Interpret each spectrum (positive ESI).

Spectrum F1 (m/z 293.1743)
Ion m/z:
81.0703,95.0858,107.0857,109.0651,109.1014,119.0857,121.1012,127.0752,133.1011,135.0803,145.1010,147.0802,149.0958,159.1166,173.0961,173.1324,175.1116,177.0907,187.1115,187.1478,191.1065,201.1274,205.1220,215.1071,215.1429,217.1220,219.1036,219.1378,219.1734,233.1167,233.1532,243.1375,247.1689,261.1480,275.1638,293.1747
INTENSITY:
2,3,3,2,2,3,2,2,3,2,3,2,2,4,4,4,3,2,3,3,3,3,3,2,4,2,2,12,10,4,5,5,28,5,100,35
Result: Level 3: related to the [M+H]+ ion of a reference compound, CC(C(=O)O)=C1CCC2(C)CCC(=O)C(C)C2C1=O, with +C2H4 (+28.0313 Da). Ion C17H25O4+, neutral C17H24O4. The link is tentative. RT 556 s.
Fragment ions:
  293.1747 = precursor
  275.1638 = C17H23O3+ (loss of H2O)
  247.1689 = C16H23O2+ (loss of CH2O2)
  233.1532 = C15H21O2+ (loss of C2H4O2)
  219.1378 = C14H19O2+ (loss of C3H6O2)
  205.1220 = C13H17O2+ (loss of C4H8O2)
  201.1274 = C14H17O+ (loss of C3H8O3)
  191.1065 = C12H15O2+
  187.1478 = C14H19+
  177.0907 = C11H13O2+
  175.1116 = C12H15O+
  173.1324 = C13H17+
  147.0802 = C10H11O+
  119.0857 = C9H11+
  109.1014 = C8H13+
  109.0651 = C7H9O+
  107.0857 = C8H11+
  95.0858 = C7H11+
  81.0703 = C6H9+

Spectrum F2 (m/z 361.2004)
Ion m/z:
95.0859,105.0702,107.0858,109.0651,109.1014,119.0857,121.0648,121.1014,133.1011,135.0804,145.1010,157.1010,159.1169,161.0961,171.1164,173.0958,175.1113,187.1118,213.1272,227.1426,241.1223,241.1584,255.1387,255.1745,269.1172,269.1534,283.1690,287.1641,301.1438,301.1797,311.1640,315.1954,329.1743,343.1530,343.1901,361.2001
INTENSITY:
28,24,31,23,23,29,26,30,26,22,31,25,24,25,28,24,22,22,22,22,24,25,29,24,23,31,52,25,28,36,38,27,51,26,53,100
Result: The ion is C21H29O5+. RT 559 s.
Fragment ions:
  361.2001 = precursor
  343.1901 = C21H27O4+ (loss of H2O)
  329.1743 = C20H25O4+ (loss of CH4O)
  315.1954 = C20H27O3+ (loss of CH2O2)
  311.1640 = C20H23O3+ (loss of CH6O2)
  301.1797 = C19H25O3+ (loss of C2H4O2)
  301.1438 = C18H21O4+ (loss of C3H8O)
  287.1641 = C18H23O3+ (loss of C3H6O2)
  283.1690 = C19H23O2+ (loss of C2H6O3)
  269.1534 = C18H21O2+ (loss of C3H8O3)
  255.1745 = C18H23O+
  255.1387 = C17H19O2+
  241.1584 = C17H21O+
  241.1223 = C16H17O2+
  227.1426 = C16H19O+
  213.1272 = C15H17O+
  175.1113 = C12H15O+
  171.1164 = C13H15+
  121.0648 = C8H9O+
  119.0857 = C9H11+
  109.1014 = C8H13+
  109.0651 = C7H9O+
  107.0858 = C8H11+
  105.0702 = C8H9+
  95.0859 = C7H11+

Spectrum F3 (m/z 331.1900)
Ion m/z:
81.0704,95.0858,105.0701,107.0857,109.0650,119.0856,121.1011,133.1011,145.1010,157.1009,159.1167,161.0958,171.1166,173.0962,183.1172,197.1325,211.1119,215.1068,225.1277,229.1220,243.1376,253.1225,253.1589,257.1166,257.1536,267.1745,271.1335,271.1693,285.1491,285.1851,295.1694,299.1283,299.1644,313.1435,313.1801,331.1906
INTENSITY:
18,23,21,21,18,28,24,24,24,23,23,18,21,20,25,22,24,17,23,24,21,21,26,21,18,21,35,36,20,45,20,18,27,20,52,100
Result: The ion is C20H27O4+. RT 560 s.
Fragment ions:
  331.1906 = precursor
  313.1801 = C20H25O3+ (loss of H2O)
  299.1644 = C19H23O3+ (loss of CH4O)
  295.1694 = C20H23O2+ (loss of 2 H2O)
  285.1851 = C19H25O2+ (loss of CH2O2)
  285.1491 = C18H21O3+ (loss of C2H6O)
  271.1693 = C18H23O2+ (loss of C2H4O2)
  271.1335 = C17H19O3+ (loss of C3H8O)
  267.1745 = C19H23O+ (loss of CH2O2 + H2O)
  257.1536 = C17H21O2+ (loss of C3H6O2)
  253.1589 = C18H21O+ (loss of C2H6O3)
  253.1225 = C17H17O2+ (loss of C3H10O2)
  243.1376 = C16H19O2+ (loss of C4H8O2)
  229.1220 = C15H17O2+
  225.1277 = C16H17O+
  215.1068 = C14H15O2+
  211.1119 = C15H15O+
  197.1325 = C15H17+
  183.1172 = C14H15+
  171.1166 = C13H15+
  119.0856 = C9H11+
  109.0650 = C7H9O+
  107.0857 = C8H11+
  105.0701 = C8H9+
  95.0858 = C7H11+
  81.0704 = C6H9+

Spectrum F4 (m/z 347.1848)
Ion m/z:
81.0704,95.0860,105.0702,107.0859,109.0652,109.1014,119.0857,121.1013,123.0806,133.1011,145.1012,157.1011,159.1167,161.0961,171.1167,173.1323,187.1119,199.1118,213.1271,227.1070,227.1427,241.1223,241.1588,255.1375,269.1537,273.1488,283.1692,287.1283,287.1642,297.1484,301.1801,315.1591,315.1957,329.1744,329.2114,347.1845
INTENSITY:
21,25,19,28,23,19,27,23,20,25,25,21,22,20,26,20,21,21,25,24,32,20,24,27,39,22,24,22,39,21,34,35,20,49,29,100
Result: The ion is C20H27O5+. RT 560 s.
Fragment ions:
  347.1845 = precursor
  329.1744 = C20H25O4+ (loss of H2O)
  315.1591 = C19H23O4+ (loss of CH4O)
  301.1801 = C19H25O3+ (loss of CH2O2)
  297.1484 = C19H21O3+ (loss of CH6O2)
  287.1642 = C18H23O3+ (loss of C2H4O2)
  287.1283 = C17H19O4+ (loss of C3H8O)
  283.1692 = C19H23O2+ (loss of CH2O2 + H2O)
  273.1488 = C17H21O3+ (loss of C3H6O2)
  269.1537 = C18H21O2+ (loss of C2H6O3)
  241.1588 = C17H21O+
  241.1223 = C16H17O2+
  227.1427 = C16H19O+
  227.1070 = C15H15O2+
  213.1271 = C15H17O+
  199.1118 = C14H15O+
  173.1323 = C13H17+
  171.1167 = C13H15+
  119.0857 = C9H11+
  109.1014 = C8H13+
  109.0652 = C7H9O+
  107.0859 = C8H11+
  105.0702 = C8H9+
  95.0860 = C7H11+
  81.0704 = C6H9+

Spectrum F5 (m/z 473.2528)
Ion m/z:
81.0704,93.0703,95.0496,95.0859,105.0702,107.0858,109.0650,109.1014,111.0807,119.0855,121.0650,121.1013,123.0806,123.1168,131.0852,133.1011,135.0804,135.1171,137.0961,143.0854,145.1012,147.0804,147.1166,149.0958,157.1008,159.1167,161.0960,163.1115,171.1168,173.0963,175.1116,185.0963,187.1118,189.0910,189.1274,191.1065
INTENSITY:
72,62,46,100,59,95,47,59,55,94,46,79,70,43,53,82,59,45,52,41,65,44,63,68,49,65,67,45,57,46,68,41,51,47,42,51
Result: The ion is C27H37O7+. RT 562 s.
Fragment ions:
  191.1065 = C12H15O2+
  189.1274 = C13H17O+
  189.0910 = C12H13O2+
  185.0963 = C13H13O+
  175.1116 = C12H15O+
  171.1168 = C13H15+
  163.1115 = C11H15O+
  147.1166 = C11H15+
  147.0804 = C10H11O+
  143.0854 = C11H11+
  137.0961 = C9H13O+
  135.1171 = C10H15+
  131.0852 = C10H11+
  123.1168 = C9H15+
  121.0650 = C8H9O+
  119.0855 = C9H11+
  111.0807 = C7H11O+
  109.1014 = C8H13+
  109.0650 = C7H9O+
  107.0858 = C8H11+
  105.0702 = C8H9+
  95.0859 = C7H11+
  95.0496 = C6H7O+
  93.0703 = C7H9+
  81.0704 = C6H9+

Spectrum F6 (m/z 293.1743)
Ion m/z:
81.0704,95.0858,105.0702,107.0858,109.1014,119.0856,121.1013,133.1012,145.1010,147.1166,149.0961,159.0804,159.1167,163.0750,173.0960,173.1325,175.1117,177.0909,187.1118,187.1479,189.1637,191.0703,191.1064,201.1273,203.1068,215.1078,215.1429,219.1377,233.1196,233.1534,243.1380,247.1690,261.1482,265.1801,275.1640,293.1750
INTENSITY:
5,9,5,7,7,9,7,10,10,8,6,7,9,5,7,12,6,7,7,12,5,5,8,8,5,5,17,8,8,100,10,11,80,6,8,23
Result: The ion is C17H25O4+. RT 563 s.
Fragment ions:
  293.1750 = precursor
  275.1640 = C17H23O3+ (loss of H2O)
  265.1801 = C16H25O3+ (loss of CO)
  261.1482 = C16H21O3+ (loss of CH4O)
  247.1690 = C16H23O2+ (loss of CH2O2)
  243.1380 = C16H19O2+ (loss of CH6O2)
  233.1534 = C15H21O2+ (loss of C2H4O2)
  219.1377 = C14H19O2+ (loss of C3H6O2)
  215.1429 = C15H19O+ (loss of C2H6O3)
  215.1078 = C14H15O2+ (loss of C3H10O2)
  203.1068 = C13H15O2+ (loss of C4H10O2)
  201.1273 = C14H17O+ (loss of C3H8O3)
  191.1064 = C12H15O2+
  191.0703 = C11H11O3+
  189.1637 = C14H21+
  187.1479 = C14H19+
  177.0909 = C11H13O2+
  175.1117 = C12H15O+
  173.1325 = C13H17+
  163.0750 = C10H11O2+
  159.0804 = C11H11O+
  147.1166 = C11H15+
  119.0856 = C9H11+
  109.1014 = C8H13+
  107.0858 = C8H11+
  105.0702 = C8H9+
  95.0858 = C7H11+
  81.0704 = C6H9+

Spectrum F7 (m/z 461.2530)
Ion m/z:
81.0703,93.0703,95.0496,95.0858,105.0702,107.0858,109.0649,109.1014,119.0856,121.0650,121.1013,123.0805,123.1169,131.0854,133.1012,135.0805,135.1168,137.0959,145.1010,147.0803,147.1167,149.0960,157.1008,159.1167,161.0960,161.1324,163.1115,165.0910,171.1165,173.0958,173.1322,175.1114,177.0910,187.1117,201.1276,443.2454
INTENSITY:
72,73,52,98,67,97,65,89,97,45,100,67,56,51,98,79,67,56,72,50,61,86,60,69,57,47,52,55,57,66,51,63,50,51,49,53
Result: The ion is C26H37O7+. RT 563 s.
Fragment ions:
  443.2454 = C26H35O6+ (loss of H2O)
  201.1276 = C14H17O+
  177.0910 = C11H13O2+
  175.1114 = C12H15O+
  173.1322 = C13H17+
  171.1165 = C13H15+
  165.0910 = C10H13O2+
  163.1115 = C11H15O+
  161.1324 = C12H17+
  147.1167 = C11H15+
  147.0803 = C10H11O+
  137.0959 = C9H13O+
  135.1168 = C10H15+
  131.0854 = C10H11+
  123.1169 = C9H15+
  121.0650 = C8H9O+
  119.0856 = C9H11+
  109.1014 = C8H13+
  109.0649 = C7H9O+
  107.0858 = C8H11+
  105.0702 = C8H9+
  95.0858 = C7H11+
  95.0496 = C6H7O+
  93.0703 = C7H9+
  81.0703 = C6H9+

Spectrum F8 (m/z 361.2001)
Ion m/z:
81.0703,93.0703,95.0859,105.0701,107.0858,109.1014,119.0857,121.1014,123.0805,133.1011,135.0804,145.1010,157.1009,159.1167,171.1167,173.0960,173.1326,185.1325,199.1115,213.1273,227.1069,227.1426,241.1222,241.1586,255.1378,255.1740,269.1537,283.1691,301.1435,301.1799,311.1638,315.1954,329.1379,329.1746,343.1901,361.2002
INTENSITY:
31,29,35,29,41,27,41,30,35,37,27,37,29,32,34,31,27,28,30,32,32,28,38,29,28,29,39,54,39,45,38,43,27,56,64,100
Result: The ion is C21H29O5+. RT 565 s.
Fragment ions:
  361.2002 = precursor
  343.1901 = C21H27O4+ (loss of H2O)
  329.1746 = C20H25O4+ (loss of CH4O)
  315.1954 = C20H27O3+ (loss of CH2O2)
  311.1638 = C20H23O3+ (loss of CH6O2)
  301.1799 = C19H25O3+ (loss of C2H4O2)
  301.1435 = C18H21O4+ (loss of C3H8O)
  283.1691 = C19H23O2+ (loss of C2H6O3)
  269.1537 = C18H21O2+ (loss of C3H8O3)
  255.1740 = C18H23O+
  255.1378 = C17H19O2+
  241.1586 = C17H21O+
  241.1222 = C16H17O2+
  227.1426 = C16H19O+
  227.1069 = C15H15O2+
  213.1273 = C15H17O+
  199.1115 = C14H15O+
  185.1325 = C14H17+
  173.1326 = C13H17+
  171.1167 = C13H15+
  119.0857 = C9H11+
  109.1014 = C8H13+
  107.0858 = C8H11+
  105.0701 = C8H9+
  95.0859 = C7H11+
  93.0703 = C7H9+
  81.0703 = C6H9+

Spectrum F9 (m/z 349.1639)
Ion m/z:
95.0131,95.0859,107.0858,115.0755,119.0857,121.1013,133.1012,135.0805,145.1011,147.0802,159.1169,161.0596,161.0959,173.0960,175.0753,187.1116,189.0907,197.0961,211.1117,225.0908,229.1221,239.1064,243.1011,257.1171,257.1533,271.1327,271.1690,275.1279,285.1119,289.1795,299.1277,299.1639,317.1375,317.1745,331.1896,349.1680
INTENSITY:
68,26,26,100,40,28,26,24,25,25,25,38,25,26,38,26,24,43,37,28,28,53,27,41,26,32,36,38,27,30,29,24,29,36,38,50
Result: The ion is C19H25O6+. RT 566 s.
Fragment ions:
  349.1680 = precursor
  299.1277 = C18H19O4+ (loss of CH6O2)
  285.1119 = C17H17O4+ (loss of C2H8O2)
  275.1279 = C16H19O4+ (loss of C3H6O2)
  271.1690 = C18H23O2+ (loss of CH2O4)
  271.1327 = C17H19O3+ (loss of C2H6O3)
  257.1533 = C17H21O2+ (loss of C2H4O4)
  257.1171 = C16H17O3+ (loss of C3H8O3)
  239.1064 = C16H15O2+
  229.1221 = C15H17O2+
  211.1117 = C15H15O+
  197.0961 = C14H13O+
  189.0907 = C12H13O2+
  175.0753 = C11H11O2+
  161.0596 = C10H9O2+
  147.0802 = C10H11O+
  119.0857 = C9H11+
  115.0755 = C6H11O2+
  107.0858 = C8H11+
  95.0859 = C7H11+
  95.0131 = C5H3O2+

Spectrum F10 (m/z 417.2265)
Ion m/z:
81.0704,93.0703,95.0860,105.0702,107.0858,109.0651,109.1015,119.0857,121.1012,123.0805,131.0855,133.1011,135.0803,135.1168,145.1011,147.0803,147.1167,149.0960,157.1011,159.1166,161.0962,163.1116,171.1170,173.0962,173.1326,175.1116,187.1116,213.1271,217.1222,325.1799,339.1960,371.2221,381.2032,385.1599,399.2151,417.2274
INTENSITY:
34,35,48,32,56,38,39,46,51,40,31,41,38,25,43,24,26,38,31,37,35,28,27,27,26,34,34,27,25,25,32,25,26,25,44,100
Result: The ion is C24H33O6+. RT 567 s.
Fragment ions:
  417.2274 = precursor
  371.2221 = C23H31O4+ (loss of CH2O2)
  339.1960 = C22H27O3+ (loss of C2H6O3)
  325.1799 = C21H25O3+ (loss of C3H8O3)
  217.1222 = C14H17O2+
  213.1271 = C15H17O+
  175.1116 = C12H15O+
  173.1326 = C13H17+
  171.1170 = C13H15+
  163.1116 = C11H15O+
  147.1167 = C11H15+
  147.0803 = C10H11O+
  135.1168 = C10H15+
  131.0855 = C10H11+
  119.0857 = C9H11+
  109.1015 = C8H13+
  109.0651 = C7H9O+
  107.0858 = C8H11+
  105.0702 = C8H9+
  95.0860 = C7H11+
  93.0703 = C7H9+
  81.0704 = C6H9+

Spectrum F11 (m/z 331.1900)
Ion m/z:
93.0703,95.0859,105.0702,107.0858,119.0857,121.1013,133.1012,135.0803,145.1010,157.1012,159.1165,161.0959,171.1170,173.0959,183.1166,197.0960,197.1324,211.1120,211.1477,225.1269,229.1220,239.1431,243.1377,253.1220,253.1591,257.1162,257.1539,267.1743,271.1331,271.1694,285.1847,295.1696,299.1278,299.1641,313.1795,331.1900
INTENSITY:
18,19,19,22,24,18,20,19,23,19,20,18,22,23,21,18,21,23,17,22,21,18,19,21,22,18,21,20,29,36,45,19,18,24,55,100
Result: The ion is C20H27O4+. RT 567 s.
Fragment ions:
  331.1900 = precursor
  313.1795 = C20H25O3+ (loss of H2O)
  299.1641 = C19H23O3+ (loss of CH4O)
  295.1696 = C20H23O2+ (loss of 2 H2O)
  285.1847 = C19H25O2+ (loss of CH2O2)
  271.1694 = C18H23O2+ (loss of C2H4O2)
  271.1331 = C17H19O3+ (loss of C3H8O)
  267.1743 = C19H23O+ (loss of CH2O2 + H2O)
  257.1539 = C17H21O2+ (loss of C3H6O2)
  253.1591 = C18H21O+ (loss of C2H6O3)
  253.1220 = C17H17O2+ (loss of C3H10O2)
  243.1377 = C16H19O2+ (loss of C4H8O2)
  239.1431 = C17H19O+ (loss of C3H8O3)
  229.1220 = C15H17O2+
  211.1477 = C16H19+
  211.1120 = C15H15O+
  197.1324 = C15H17+
  197.0960 = C14H13O+
  183.1166 = C14H15+
  171.1170 = C13H15+
  119.0857 = C9H11+
  107.0858 = C8H11+
  105.0702 = C8H9+
  95.0859 = C7H11+
  93.0703 = C7H9+

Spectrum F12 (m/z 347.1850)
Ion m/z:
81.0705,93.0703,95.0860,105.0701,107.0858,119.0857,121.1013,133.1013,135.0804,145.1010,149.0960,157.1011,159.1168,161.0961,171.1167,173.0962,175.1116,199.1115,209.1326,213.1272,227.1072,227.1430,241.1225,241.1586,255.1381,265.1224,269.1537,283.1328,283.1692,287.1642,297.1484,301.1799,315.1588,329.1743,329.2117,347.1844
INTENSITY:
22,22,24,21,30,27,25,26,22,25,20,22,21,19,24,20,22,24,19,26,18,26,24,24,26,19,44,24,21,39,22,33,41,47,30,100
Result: The ion is C20H27O5+. RT 567 s.
Fragment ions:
  347.1844 = precursor
  329.1743 = C20H25O4+ (loss of H2O)
  315.1588 = C19H23O4+ (loss of CH4O)
  301.1799 = C19H25O3+ (loss of CH2O2)
  297.1484 = C19H21O3+ (loss of CH6O2)
  287.1642 = C18H23O3+ (loss of C2H4O2)
  283.1692 = C19H23O2+ (loss of CH2O2 + H2O)
  283.1328 = C18H19O3+ (loss of C2H8O2)
  269.1537 = C18H21O2+ (loss of C2H6O3)
  265.1224 = C18H17O2+ (loss of C2H10O3)
  255.1381 = C17H19O2+ (loss of C3H8O3)
  241.1586 = C17H21O+
  241.1225 = C16H17O2+
  227.1430 = C16H19O+
  227.1072 = C15H15O2+
  213.1272 = C15H17O+
  209.1326 = C16H17+
  199.1115 = C14H15O+
  175.1116 = C12H15O+
  171.1167 = C13H15+
  119.0857 = C9H11+
  107.0858 = C8H11+
  105.0701 = C8H9+
  95.0860 = C7H11+
  93.0703 = C7H9+
  81.0705 = C6H9+

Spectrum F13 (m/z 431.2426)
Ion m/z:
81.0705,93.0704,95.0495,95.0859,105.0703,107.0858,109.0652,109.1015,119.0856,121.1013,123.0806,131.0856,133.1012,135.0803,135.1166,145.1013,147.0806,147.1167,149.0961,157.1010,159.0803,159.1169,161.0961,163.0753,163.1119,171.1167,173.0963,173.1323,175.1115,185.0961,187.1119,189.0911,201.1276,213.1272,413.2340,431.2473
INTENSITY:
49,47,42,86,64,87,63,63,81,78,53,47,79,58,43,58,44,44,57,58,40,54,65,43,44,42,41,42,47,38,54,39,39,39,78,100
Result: Level 3: related to the [M+H]+ ion of Bufarenogin, CC12CCC(O)CC1CCC1C2C(=O)C(O)C2(C)C(c3ccc(=O)oc3)CCC12O, with +CH2 (+14.0157 Da). That gives C25H34O6 ([M+H]+). Reads as one more CH2 (methylated form or homolog). Treat the relationship as a lead only. RT 568 s.
Fragment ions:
  431.2473 = precursor
  413.2340 = C25H33O5+ (loss of H2O)
  189.0911 = C12H13O2+
  185.0961 = C13H13O+
  175.1115 = C12H15O+
  173.1323 = C13H17+
  171.1167 = C13H15+
  163.1119 = C11H15O+
  159.0803 = C11H11O+
  147.1167 = C11H15+
  147.0806 = C10H11O+
  135.1166 = C10H15+
  131.0856 = C10H11+
  119.0856 = C9H11+
  109.1015 = C8H13+
  109.0652 = C7H9O+
  107.0858 = C8H11+
  105.0703 = C8H9+
  95.0859 = C7H11+
  95.0495 = C6H7O+
  93.0704 = C7H9+
  81.0705 = C6H9+

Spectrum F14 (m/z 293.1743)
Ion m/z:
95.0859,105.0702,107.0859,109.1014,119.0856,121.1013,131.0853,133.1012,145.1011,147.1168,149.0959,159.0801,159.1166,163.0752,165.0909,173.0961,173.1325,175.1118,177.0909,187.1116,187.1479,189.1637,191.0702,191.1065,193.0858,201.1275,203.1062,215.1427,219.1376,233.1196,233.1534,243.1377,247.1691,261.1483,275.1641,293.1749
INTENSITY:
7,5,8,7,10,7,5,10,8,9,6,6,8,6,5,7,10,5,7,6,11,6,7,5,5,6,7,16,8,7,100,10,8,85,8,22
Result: The ion is C17H25O4+. RT 569 s.
Fragment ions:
  293.1749 = precursor
  275.1641 = C17H23O3+ (loss of H2O)
  261.1483 = C16H21O3+ (loss of CH4O)
  247.1691 = C16H23O2+ (loss of CH2O2)
  243.1377 = C16H19O2+ (loss of CH6O2)
  233.1534 = C15H21O2+ (loss of C2H4O2)
  219.1376 = C14H19O2+ (loss of C3H6O2)
  215.1427 = C15H19O+ (loss of C2H6O3)
  203.1062 = C13H15O2+ (loss of C4H10O2)
  201.1275 = C14H17O+ (loss of C3H8O3)
  193.0858 = C11H13O3+
  191.1065 = C12H15O2+
  191.0702 = C11H11O3+
  189.1637 = C14H21+
  187.1479 = C14H19+
  177.0909 = C11H13O2+
  175.1118 = C12H15O+
  173.1325 = C13H17+
  165.0909 = C10H13O2+
  163.0752 = C10H11O2+
  159.0801 = C11H11O+
  147.1168 = C11H15+
  131.0853 = C10H11+
  119.0856 = C9H11+
  109.1014 = C8H13+
  107.0859 = C8H11+
  105.0702 = C8H9+
  95.0859 = C7H11+

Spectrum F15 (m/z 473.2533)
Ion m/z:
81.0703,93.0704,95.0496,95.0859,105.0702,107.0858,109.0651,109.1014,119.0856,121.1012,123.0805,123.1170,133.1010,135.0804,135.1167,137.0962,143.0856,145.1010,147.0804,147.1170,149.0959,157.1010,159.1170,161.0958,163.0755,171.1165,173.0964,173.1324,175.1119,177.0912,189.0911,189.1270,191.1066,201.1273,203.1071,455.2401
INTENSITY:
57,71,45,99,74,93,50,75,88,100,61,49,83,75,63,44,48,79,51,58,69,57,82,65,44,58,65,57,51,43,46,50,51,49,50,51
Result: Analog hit: Bufarenogin | CC12CCC(O)CC1CCC1C2C(=O)C(O)C2(C)C(c3ccc(=O)oc3)CCC12O | [M+H]+ | delta +56.0262 | +C3H4O. That gives C27H36O7 ([M+H]+). The scaffold is a hypothesis. RT 571 s.
Fragment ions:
  203.1071 = C13H15O2+
  201.1273 = C14H17O+
  189.1270 = C13H17O+
  189.0911 = C12H13O2+
  177.0912 = C11H13O2+
  175.1119 = C12H15O+
  171.1165 = C13H15+
  163.0755 = C10H11O2+
  147.1170 = C11H15+
  147.0804 = C10H11O+
  143.0856 = C11H11+
  137.0962 = C9H13O+
  135.1167 = C10H15+
  119.0856 = C9H11+
  109.1014 = C8H13+
  109.0651 = C7H9O+
  107.0858 = C8H11+
  105.0702 = C8H9+
  95.0859 = C7H11+
  95.0496 = C6H7O+
  93.0704 = C7H9+
  81.0703 = C6H9+

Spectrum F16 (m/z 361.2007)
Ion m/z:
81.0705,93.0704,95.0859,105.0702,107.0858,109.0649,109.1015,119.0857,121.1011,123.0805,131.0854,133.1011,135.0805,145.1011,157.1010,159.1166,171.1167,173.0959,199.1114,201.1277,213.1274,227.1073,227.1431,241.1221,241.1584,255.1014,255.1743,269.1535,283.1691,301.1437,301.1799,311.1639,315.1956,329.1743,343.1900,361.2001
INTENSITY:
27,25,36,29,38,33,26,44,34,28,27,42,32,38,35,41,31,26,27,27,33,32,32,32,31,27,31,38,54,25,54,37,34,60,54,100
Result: The ion is C21H29O5+. RT 571 s.
Fragment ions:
  361.2001 = precursor
  343.1900 = C21H27O4+ (loss of H2O)
  329.1743 = C20H25O4+ (loss of CH4O)
  315.1956 = C20H27O3+ (loss of CH2O2)
  311.1639 = C20H23O3+ (loss of CH6O2)
  301.1799 = C19H25O3+ (loss of C2H4O2)
  301.1437 = C18H21O4+ (loss of C3H8O)
  283.1691 = C19H23O2+ (loss of C2H6O3)
  269.1535 = C18H21O2+ (loss of C3H8O3)
  255.1743 = C18H23O+
  241.1584 = C17H21O+
  241.1221 = C16H17O2+
  227.1431 = C16H19O+
  227.1073 = C15H15O2+
  213.1274 = C15H17O+
  201.1277 = C14H17O+
  199.1114 = C14H15O+
  171.1167 = C13H15+
  131.0854 = C10H11+
  119.0857 = C9H11+
  109.1015 = C8H13+
  109.0649 = C7H9O+
  107.0858 = C8H11+
  105.0702 = C8H9+
  95.0859 = C7H11+
  93.0704 = C7H9+
  81.0705 = C6H9+

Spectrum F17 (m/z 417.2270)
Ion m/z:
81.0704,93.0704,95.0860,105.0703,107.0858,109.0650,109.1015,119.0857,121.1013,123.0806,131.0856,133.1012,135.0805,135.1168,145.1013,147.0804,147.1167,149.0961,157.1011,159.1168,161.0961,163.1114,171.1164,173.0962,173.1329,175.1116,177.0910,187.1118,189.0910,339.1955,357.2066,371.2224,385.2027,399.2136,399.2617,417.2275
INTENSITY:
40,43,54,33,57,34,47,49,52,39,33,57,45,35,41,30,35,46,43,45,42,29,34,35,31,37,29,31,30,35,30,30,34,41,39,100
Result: The ion is C24H33O6+. RT 572 s.
Fragment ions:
  417.2275 = precursor
  385.2027 = C23H29O5+ (loss of CH4O)
  371.2224 = C23H31O4+ (loss of CH2O2)
  357.2066 = C22H29O4+ (loss of C2H4O2)
  339.1955 = C22H27O3+ (loss of C2H6O3)
  189.0910 = C12H13O2+
  177.0910 = C11H13O2+
  175.1116 = C12H15O+
  173.1329 = C13H17+
  171.1164 = C13H15+
  163.1114 = C11H15O+
  147.1167 = C11H15+
  147.0804 = C10H11O+
  135.1168 = C10H15+
  131.0856 = C10H11+
  119.0857 = C9H11+
  109.1015 = C8H13+
  109.0650 = C7H9O+
  107.0858 = C8H11+
  105.0703 = C8H9+
  95.0860 = C7H11+
  93.0704 = C7H9+
  81.0704 = C6H9+

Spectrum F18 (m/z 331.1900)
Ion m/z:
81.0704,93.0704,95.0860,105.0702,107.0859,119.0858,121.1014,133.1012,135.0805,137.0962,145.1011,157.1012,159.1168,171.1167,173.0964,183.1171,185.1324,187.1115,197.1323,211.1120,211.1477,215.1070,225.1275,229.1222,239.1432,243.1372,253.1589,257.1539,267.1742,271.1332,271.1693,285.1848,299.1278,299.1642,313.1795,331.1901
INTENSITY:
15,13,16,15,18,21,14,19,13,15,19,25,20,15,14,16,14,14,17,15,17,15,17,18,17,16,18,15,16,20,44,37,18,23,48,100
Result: The ion is C20H27O4+. RT 573 s.
Fragment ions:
  331.1901 = precursor
  313.1795 = C20H25O3+ (loss of H2O)
  299.1642 = C19H23O3+ (loss of CH4O)
  285.1848 = C19H25O2+ (loss of CH2O2)
  271.1693 = C18H23O2+ (loss of C2H4O2)
  271.1332 = C17H19O3+ (loss of C3H8O)
  267.1742 = C19H23O+ (loss of CH2O2 + H2O)
  257.1539 = C17H21O2+ (loss of C3H6O2)
  253.1589 = C18H21O+ (loss of C2H6O3)
  239.1432 = C17H19O+ (loss of C3H8O3)
  229.1222 = C15H17O2+
  225.1275 = C16H17O+
  215.1070 = C14H15O2+
  211.1477 = C16H19+
  211.1120 = C15H15O+
  197.1323 = C15H17+
  185.1324 = C14H17+
  183.1171 = C14H15+
  171.1167 = C13H15+
  137.0962 = C9H13O+
  119.0858 = C9H11+
  107.0859 = C8H11+
  105.0702 = C8H9+
  95.0860 = C7H11+
  93.0704 = C7H9+
  81.0704 = C6H9+

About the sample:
Source given for the study: environmental samples
Acquired on: Q Exactive
Preparation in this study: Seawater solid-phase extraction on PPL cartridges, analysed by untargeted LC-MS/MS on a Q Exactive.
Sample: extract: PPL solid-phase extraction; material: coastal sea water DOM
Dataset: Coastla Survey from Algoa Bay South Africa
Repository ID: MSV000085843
